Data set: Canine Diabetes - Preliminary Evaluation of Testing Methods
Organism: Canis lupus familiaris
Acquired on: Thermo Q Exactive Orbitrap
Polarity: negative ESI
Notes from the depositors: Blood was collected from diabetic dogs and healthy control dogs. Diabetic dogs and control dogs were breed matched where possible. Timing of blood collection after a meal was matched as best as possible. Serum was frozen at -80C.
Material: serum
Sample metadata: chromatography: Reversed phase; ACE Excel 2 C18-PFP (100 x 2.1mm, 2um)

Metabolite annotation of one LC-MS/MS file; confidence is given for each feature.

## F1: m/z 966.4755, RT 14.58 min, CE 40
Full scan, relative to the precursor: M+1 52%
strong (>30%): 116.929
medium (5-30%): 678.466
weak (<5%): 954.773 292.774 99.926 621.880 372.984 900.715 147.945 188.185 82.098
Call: Not annotated.

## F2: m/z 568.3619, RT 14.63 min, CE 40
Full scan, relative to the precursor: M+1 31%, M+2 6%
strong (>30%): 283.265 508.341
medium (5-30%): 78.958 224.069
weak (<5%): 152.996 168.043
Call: LPC 18:0, C26H54NO7P, [M+HCOO]-; lysophosphatidylcholine by its class-specific fragments. Branching and the place of the chain on the backbone are not determined.
Annotated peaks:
  78.958: O3P-
  224.069: C7H15NO5P-
  283.265: C18H35O2-
  508.341: C25H51NO7P- (C2H4O2 lost)

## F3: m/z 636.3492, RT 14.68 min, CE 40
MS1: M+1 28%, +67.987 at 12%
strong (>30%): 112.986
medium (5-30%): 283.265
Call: Composition C28H56NNaO11P-; not identified further. Another ion of the same compound would help confirm this.
Annotated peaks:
  112.986: C2H2NaO4-
  283.265: C18H35O2-

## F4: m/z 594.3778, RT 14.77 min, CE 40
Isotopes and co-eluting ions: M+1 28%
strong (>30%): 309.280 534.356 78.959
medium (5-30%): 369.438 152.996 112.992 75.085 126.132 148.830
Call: Level 3: LPC 20:1 | C28H56NO7P | [M+HCOO]-.
Annotated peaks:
  78.959: O3P-
  152.996: C3H6O5P-
  309.280: C20H37O2-
  534.356: C27H53NO7P- (C2H4O2 lost)

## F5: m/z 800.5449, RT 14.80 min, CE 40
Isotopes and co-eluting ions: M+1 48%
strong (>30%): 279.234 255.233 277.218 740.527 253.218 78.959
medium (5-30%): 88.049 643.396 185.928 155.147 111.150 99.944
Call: PC 34:3, C42H78NO8P, [M+HCOO]-; phosphatidylcholine by its class-specific fragments.
Annotated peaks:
  78.959: O3P-
  253.218: C16H29O2-
  255.233: C16H31O2-
  277.218: C18H29O2-
  279.234: C18H31O2-

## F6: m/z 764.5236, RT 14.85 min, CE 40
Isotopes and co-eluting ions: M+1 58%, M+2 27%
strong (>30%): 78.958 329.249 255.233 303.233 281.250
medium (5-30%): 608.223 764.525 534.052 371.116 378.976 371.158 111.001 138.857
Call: C43H75NO8P-; most likely C43H76NO8P as [M-H]-. No structure assigned. Likely class: Glycerophospholipids.
Annotated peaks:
  78.958: O3P-
  255.233: C16H31O2-
  303.233: C20H31O2-
  329.249: C22H33O2-
  764.525: precursor

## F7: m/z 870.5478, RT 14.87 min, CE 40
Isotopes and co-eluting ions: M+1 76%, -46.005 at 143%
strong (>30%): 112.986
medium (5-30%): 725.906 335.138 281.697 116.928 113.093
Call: No annotation.

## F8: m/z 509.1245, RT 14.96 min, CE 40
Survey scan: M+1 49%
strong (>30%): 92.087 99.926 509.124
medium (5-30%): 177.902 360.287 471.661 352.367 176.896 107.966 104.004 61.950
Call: No annotation.

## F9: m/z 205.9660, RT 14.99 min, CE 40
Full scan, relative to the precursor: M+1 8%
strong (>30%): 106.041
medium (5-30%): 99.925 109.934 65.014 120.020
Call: No confident match or formula.

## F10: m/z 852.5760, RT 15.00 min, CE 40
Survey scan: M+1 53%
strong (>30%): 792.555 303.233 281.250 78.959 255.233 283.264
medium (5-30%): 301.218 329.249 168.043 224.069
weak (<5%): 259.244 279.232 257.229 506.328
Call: Lipid: PC 38:5 (C46H82NO8P, [M+HCOO]-). Sum composition; the individual chains are not resolved.
Annotated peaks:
  78.959: O3P-
  168.043: C4H11NO4P-
  224.069: C7H15NO5P-
  255.233: C16H31O2-
  259.244: C19H31-
  279.232: C18H31O2-
  281.250: C18H33O2-
  283.264: C18H35O2-
  301.218: C20H29O2-
  303.233: C20H31O2-
  329.249: C22H33O2-
  792.555: C45H79NO8P- (C2H4O2 lost)

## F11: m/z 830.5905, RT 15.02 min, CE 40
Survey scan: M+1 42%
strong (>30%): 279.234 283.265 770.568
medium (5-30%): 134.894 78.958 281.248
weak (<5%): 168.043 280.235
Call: Level 3: PC 18:0_18:2 | C44H84NO8P | [M+HCOO]-.
Annotated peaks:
  78.958: O3P-
  168.043: C4H11NO4P-
  279.234: C18H31O2-
  283.265: C18H35O2-

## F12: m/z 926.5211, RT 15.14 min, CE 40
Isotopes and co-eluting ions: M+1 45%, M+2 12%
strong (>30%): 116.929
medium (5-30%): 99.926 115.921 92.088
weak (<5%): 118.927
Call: Unknown.

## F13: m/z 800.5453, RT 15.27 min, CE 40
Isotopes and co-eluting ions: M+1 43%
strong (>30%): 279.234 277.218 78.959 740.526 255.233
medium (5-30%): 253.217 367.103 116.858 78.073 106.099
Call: PC 34:3, C42H78NO8P, [M+HCOO]-; phosphatidylcholine by its class-specific fragments.
Annotated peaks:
  78.959: O3P-
  253.217: C16H29O2-
  255.233: C16H31O2-
  277.218: C18H29O2-
  279.234: C18H31O2-
  740.526: C41H75NO8P- (C2H4O2 lost)

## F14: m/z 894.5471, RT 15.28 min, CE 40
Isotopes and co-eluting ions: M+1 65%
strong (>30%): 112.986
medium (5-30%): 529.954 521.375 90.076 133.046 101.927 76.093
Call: Not annotated.

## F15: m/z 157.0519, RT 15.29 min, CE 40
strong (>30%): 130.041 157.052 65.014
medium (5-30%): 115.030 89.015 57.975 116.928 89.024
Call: C8H5N4-; most likely C8H6N4 as [M-H]-. No structure assigned.
Annotated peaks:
  65.014: C3HN2- (C5H4N2 lost)
  130.041: C7H4N3- (HCN lost)
  157.052: precursor
Possible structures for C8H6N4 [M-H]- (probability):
  13% [3-(cyanoamino)phenyl]cyanamide, N#CNc1cccc(NC#N)c1
  7% [2-(cyanoamino)phenyl]cyanamide, N#CNc1ccccc1NC#N
  80% not listed

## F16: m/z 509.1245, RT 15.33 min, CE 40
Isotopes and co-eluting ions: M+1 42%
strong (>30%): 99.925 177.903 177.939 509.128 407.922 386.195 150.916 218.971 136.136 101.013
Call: Unassigned.

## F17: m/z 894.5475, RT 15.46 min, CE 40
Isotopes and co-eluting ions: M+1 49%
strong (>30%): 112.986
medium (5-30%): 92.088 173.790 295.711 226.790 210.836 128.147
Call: No confident match or formula.

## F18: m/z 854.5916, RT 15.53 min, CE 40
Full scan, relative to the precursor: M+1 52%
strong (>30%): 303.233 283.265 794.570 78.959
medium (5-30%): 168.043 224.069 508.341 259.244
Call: Head-group and chain ions give phosphatidylcholine: PC 18:0_20:4, C46H84NO8P, [M+HCOO]-.
Annotated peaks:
  78.959: O3P-
  168.043: C4H11NO4P-
  224.069: C7H15NO5P-
  259.244: C19H31-
  283.265: C18H35O2-
  303.233: C20H31O2-
  508.341: C25H51NO7P-
  794.570: C45H81NO8P- (C2H4O2 lost)

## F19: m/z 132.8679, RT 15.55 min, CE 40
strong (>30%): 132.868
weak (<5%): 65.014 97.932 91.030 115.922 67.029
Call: No annotation.

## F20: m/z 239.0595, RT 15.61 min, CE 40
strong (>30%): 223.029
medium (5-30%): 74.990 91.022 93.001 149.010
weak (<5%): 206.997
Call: No confident match or formula.

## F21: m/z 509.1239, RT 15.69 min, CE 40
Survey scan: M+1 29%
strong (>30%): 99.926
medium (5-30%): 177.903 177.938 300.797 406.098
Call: Unknown.

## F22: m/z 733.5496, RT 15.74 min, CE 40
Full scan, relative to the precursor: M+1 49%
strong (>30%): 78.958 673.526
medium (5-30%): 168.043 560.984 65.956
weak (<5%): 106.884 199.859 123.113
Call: Level 3: SM 33:1;O2 | C38H77N2O6P | [M+HCOO]-.
Annotated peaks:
  78.958: O3P-
  168.043: C4H11NO4P-

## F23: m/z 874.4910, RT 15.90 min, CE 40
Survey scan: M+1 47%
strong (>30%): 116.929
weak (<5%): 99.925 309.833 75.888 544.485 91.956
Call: No confident match or formula.

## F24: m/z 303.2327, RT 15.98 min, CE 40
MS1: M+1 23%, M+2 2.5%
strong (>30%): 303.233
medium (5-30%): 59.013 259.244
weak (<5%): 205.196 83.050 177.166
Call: Composition C20H31O2-; not identified further. Likely class: Fatty Acyls. May be an in-source fragment.
Annotated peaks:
  59.013: C2H3O2-
  83.050: C5H7O-
  205.196: C15H25- (C5H6O2 lost)
  259.244: C19H31- (CO2 lost)
  303.233: precursor

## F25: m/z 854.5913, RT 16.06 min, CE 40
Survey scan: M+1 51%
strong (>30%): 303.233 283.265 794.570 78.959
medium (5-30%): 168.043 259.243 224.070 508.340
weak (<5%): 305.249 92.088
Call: PC 18:0_20:4, C46H84NO8P, [M+HCOO]-; phosphatidylcholine by its class-specific fragments.
Annotated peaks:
  78.959: O3P-
  168.043: C4H11NO4P-
  224.070: C7H15NO5P-
  259.243: C19H31-
  283.265: C18H35O2-
  303.233: C20H31O2-
  305.249: C20H33O2-
  508.340: C25H51NO7P-
  794.570: C45H81NO8P- (C2H4O2 lost)

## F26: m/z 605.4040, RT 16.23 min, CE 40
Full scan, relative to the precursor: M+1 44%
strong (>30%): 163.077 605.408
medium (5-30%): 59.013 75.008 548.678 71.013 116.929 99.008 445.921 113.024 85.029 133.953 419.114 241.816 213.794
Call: C35H57O8-; most likely C35H58O8 as [M-H]-. No structure assigned.
Annotated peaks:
  59.013: C2H3O2-
  71.013: C3H3O2-
  75.008: C2H3O3-
  85.029: C4H5O2-
  99.008: C4H3O3-
  113.024: C5H5O3-
  163.077: C10H11O2-
  605.408: precursor
Possible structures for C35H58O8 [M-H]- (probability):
  16% Cc1c(C)c2c(c(C)c1OC1OC(C(=O)O)C(O)C(O)C1O)CCC(C)(CCCC(C)CCCC(C)CCCC(C)C)O2 (in silico)
  84% not listed

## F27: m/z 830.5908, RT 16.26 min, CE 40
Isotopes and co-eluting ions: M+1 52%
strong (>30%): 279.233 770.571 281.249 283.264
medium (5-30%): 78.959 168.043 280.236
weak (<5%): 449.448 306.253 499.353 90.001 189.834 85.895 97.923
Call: Fragments are those of a phosphatidylcholine. Mass fits PC 36:2, C44H84NO8P, as [M+HCOO]-.
Annotated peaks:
  78.959: O3P-
  168.043: C4H11NO4P-
  279.233: C18H31O2-
  281.249: C18H33O2-
  283.264: C18H35O2-
  770.571: C43H81NO8P- (C2H4O2 lost)

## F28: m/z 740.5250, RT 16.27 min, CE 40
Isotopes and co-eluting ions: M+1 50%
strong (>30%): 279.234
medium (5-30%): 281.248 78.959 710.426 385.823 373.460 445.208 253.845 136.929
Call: C41H75NO8P-; most likely C41H76NO8P as [M-H]-. No structure assigned. Likely class: Glycerophospholipids.
Annotated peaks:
  78.959: O3P-
  281.248: C18H33O2-

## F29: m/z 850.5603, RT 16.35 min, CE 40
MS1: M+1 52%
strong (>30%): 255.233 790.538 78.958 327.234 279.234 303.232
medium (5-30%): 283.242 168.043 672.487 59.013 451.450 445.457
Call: [M+HCOO]- of PC 38:6, C46H80NO8P (rule-based lipid annotation). Only the total of carbons and double bonds is known.
Annotated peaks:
  59.013: C2H3O2-
  78.958: O3P-
  168.043: C4H11NO4P-
  255.233: C16H31O2-
  279.234: C18H31O2-
  283.242: C21H31-
  327.234: C22H31O2-
  790.538: C45H77NO8P- (C2H4O2 lost)
